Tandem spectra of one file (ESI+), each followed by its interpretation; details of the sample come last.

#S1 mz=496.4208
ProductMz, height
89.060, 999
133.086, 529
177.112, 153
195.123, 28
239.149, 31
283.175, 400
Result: Likely formula C26H54O7 ([M+NH4]+, ion C26H58NO7+). Class: Organooxygen compounds. Retention time: 7.8 min.
Peak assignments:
- 283.175 C12H27O7+
Structure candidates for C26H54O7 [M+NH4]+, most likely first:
- 3,6,9,12,15,18-Hexaoxadotriacontan-1-ol, CCCCCCCCCCCCCCOCCOCCOCCOCCOCCOCCO (0.30)
- CCCCCCCCCCCCC(C)OCCOCCOCCOCCOCCOCCO (in silico) (0.07)
- something else (0.63)

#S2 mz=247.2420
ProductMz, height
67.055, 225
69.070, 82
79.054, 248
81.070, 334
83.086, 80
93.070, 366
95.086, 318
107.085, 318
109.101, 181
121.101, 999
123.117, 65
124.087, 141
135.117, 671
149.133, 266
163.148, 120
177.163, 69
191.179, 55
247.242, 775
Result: Ion formula C18H31+; adduct and structure open. Retention time: 7.8 min.
Peak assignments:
- 67.055 C5H7+ (C13H24 lost)
- 69.070 C5H9+ (C13H22 lost)
- 79.054 C6H7+ (C12H24 lost)
- 81.070 C6H9+ (C12H22 lost)
- 83.086 C6H11+ (C12H20 lost)
- 93.070 C7H9+ (C11H22 lost)
- 95.086 C7H11+ (C11H20 lost)
- 107.085 C8H11+ (C10H20 lost)
- 109.101 C8H13+ (C10H18 lost)
- 121.101 C9H13+ (C9H18 lost)
- 123.117 C9H15+ (C9H16 lost)
- 135.117 C10H15+ (C8H16 lost)
- 149.133 C11H17+ (C7H14 lost)
- 163.148 C12H19+ (C6H12 lost)
- 177.163 C13H21+ (C5H10 lost)
- 191.179 C14H23+ (C4H8 lost)
- 247.242 precursor

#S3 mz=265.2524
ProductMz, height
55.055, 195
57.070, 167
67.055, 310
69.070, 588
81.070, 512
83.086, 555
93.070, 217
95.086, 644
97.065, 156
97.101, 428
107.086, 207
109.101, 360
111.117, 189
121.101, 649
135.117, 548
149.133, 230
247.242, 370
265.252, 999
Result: Ion formula C18H33O+; adduct and structure open. Class: Fatty Acyls. Retention time: 7.8 min.
Peak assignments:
- 55.055 C4H7+
- 57.070 C4H9+
- 67.055 C5H7+ (C13H26O lost)
- 69.070 C5H9+ (C13H24O lost)
- 81.070 C6H9+ (C12H24O lost)
- 83.086 C6H11+ (C12H22O lost)
- 93.070 C7H9+ (C11H24O lost)
- 95.086 C7H11+ (C11H22O lost)
- 97.065 C6H9O+ (C12H24 lost)
- 97.101 C7H13+ (C11H20O lost)
- 107.086 C8H11+ (C10H22O lost)
- 109.101 C8H13+ (C10H20O lost)
- 111.117 C8H15+ (C10H18O lost)
- 121.101 C9H13+ (C9H20O lost)
- 135.117 C10H15+ (C8H18O lost)
- 149.133 C11H17+ (C7H16O lost)
- 247.242 C18H31+ (H2O lost)
- 265.252 precursor

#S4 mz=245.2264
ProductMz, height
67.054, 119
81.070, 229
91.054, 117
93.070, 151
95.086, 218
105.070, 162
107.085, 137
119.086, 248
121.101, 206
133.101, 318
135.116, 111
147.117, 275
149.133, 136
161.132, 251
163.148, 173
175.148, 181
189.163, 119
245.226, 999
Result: Ion formula C18H29+; adduct and structure open. Retention time: 7.9 min.
Peak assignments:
- 67.054 C5H7+ (C13H22 lost)
- 81.070 C6H9+ (C12H20 lost)
- 91.054 C7H7+ (C11H22 lost)
- 93.070 C7H9+ (C11H20 lost)
- 95.086 C7H11+ (C11H18 lost)
- 105.070 C8H9+ (C10H20 lost)
- 107.085 C8H11+ (C10H18 lost)
- 119.086 C9H11+ (C9H18 lost)
- 121.101 C9H13+ (C9H16 lost)
- 133.101 C10H13+ (C8H16 lost)
- 135.116 C10H15+ (C8H14 lost)
- 147.117 C11H15+ (C7H14 lost)
- 149.133 C11H17+ (C7H12 lost)
- 161.132 C12H17+ (C6H12 lost)
- 163.148 C12H19+ (C6H10 lost)
- 175.148 C13H19+ (C5H10 lost)
- 189.163 C14H21+ (C4H8 lost)
- 245.226 precursor

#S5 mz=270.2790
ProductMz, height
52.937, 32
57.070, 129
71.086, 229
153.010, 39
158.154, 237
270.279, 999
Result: Likely formula C17H35NO ([M+H]+, ion C17H36NO+). Retention time: 7.9 min.
Peak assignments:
- 57.070 C4H9+
- 71.086 C5H11+ (C12H25NO lost)
- 158.154 C9H20NO+ (C8H16 lost)
- 270.279 precursor
Structure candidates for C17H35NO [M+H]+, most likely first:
- N,N-bis(2-ethylhexyl)formamide, CCCCC(CC)CN(C=O)CC(CC)CCCC (0.28)
- N,N-dioctylformamide, CCCCCCCCN(C=O)CCCCCCCC (0.06)
- N-octylnonanamide, CCCCCCCCNC(=O)CCCCCCCC (0.04)
- something else (0.62)

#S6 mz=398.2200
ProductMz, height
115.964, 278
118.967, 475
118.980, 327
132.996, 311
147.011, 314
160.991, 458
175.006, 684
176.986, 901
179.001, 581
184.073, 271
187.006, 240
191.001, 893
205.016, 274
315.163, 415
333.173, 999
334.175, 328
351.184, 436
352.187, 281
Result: No annotation. Retention time: 8.2 min.

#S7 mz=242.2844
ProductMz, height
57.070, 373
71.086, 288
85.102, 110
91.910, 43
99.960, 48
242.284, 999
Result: Ion formula C16H36N+; adduct and structure open. Class: Organonitrogen compounds. Retention time: 8.3 min.
Peak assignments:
- 57.070 C4H9+ (C12H27N lost)
- 71.086 C5H11+ (C11H25N lost)
- 85.102 C6H13+ (C10H23N lost)
- 242.284 precursor

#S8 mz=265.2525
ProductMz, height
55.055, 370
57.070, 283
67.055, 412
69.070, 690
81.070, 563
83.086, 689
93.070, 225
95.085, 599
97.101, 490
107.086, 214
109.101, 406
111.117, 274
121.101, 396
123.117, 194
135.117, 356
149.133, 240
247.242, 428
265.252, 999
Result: Ion formula C18H33O+; adduct and structure open. Class: Fatty Acyls. Retention time: 8.3 min.
Peak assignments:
- 55.055 C4H7+
- 57.070 C4H9+
- 67.055 C5H7+ (C13H26O lost)
- 69.070 C5H9+ (C13H24O lost)
- 81.070 C6H9+ (C12H24O lost)
- 83.086 C6H11+ (C12H22O lost)
- 93.070 C7H9+ (C11H24O lost)
- 95.085 C7H11+ (C11H22O lost)
- 97.101 C7H13+ (C11H20O lost)
- 107.086 C8H11+ (C10H22O lost)
- 109.101 C8H13+ (C10H20O lost)
- 111.117 C8H15+ (C10H18O lost)
- 121.101 C9H13+ (C9H20O lost)
- 123.117 C9H15+ (C9H18O lost)
- 135.117 C10H15+ (C8H18O lost)
- 149.133 C11H17+ (C7H16O lost)
- 247.242 C18H31+ (H2O lost)
- 265.252 precursor

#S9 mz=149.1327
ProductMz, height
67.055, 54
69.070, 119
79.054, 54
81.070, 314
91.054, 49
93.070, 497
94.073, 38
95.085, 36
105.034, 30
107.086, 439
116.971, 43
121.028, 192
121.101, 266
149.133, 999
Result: Ion formula C11H17+; adduct and structure open. Retention time: 8.3 min.
Peak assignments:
- 67.055 C5H7+ (C6H10 lost)
- 69.070 C5H9+ (C6H8 lost)
- 79.054 C6H7+ (C5H10 lost)
- 81.070 C6H9+ (C5H8 lost)
- 91.054 C7H7+ (C4H10 lost)
- 93.070 C7H9+ (C4H8 lost)
- 95.085 C7H11+ (C4H6 lost)
- 107.086 C8H11+ (C3H6 lost)
- 121.101 C9H13+ (C2H4 lost)
- 149.133 precursor

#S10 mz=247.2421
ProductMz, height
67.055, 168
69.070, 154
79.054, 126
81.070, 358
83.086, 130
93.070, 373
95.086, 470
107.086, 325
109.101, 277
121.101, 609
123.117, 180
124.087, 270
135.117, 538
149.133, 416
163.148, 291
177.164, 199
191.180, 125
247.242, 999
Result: Ion formula C18H31+; adduct and structure open. Retention time: 8.4 min.
Peak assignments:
- 67.055 C5H7+ (C13H24 lost)
- 69.070 C5H9+ (C13H22 lost)
- 79.054 C6H7+ (C12H24 lost)
- 81.070 C6H9+ (C12H22 lost)
- 83.086 C6H11+ (C12H20 lost)
- 93.070 C7H9+ (C11H22 lost)
- 95.086 C7H11+ (C11H20 lost)
- 107.086 C8H11+ (C10H20 lost)
- 109.101 C8H13+ (C10H18 lost)
- 121.101 C9H13+ (C9H18 lost)
- 123.117 C9H15+ (C9H16 lost)
- 135.117 C10H15+ (C8H16 lost)
- 149.133 C11H17+ (C7H14 lost)
- 163.148 C12H19+ (C6H12 lost)
- 177.164 C13H21+ (C5H10 lost)
- 191.180 C14H23+ (C4H8 lost)
- 247.242 precursor

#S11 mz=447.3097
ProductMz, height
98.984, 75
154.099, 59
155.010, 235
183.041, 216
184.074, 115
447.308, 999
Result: No confident match or formula. Retention time: 8.6 min.

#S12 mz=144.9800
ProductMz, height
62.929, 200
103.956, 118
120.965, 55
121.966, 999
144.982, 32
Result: Not annotated. Retention time: 8.6 min.

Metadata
Species: Mus musculus
Mass spectrometer: Q Exactive
Preparation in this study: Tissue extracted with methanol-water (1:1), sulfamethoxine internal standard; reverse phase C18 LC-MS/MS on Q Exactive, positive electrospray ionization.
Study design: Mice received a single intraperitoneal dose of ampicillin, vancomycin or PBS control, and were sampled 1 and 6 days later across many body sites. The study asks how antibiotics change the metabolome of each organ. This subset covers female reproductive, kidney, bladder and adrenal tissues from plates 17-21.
This injection: method: C18 reverse phase, positive ESI, Q Exactive; extract: methanol-water (1:1); sex: female; material: uterus
Dataset: ABX 3D Mouse Plates 17-21
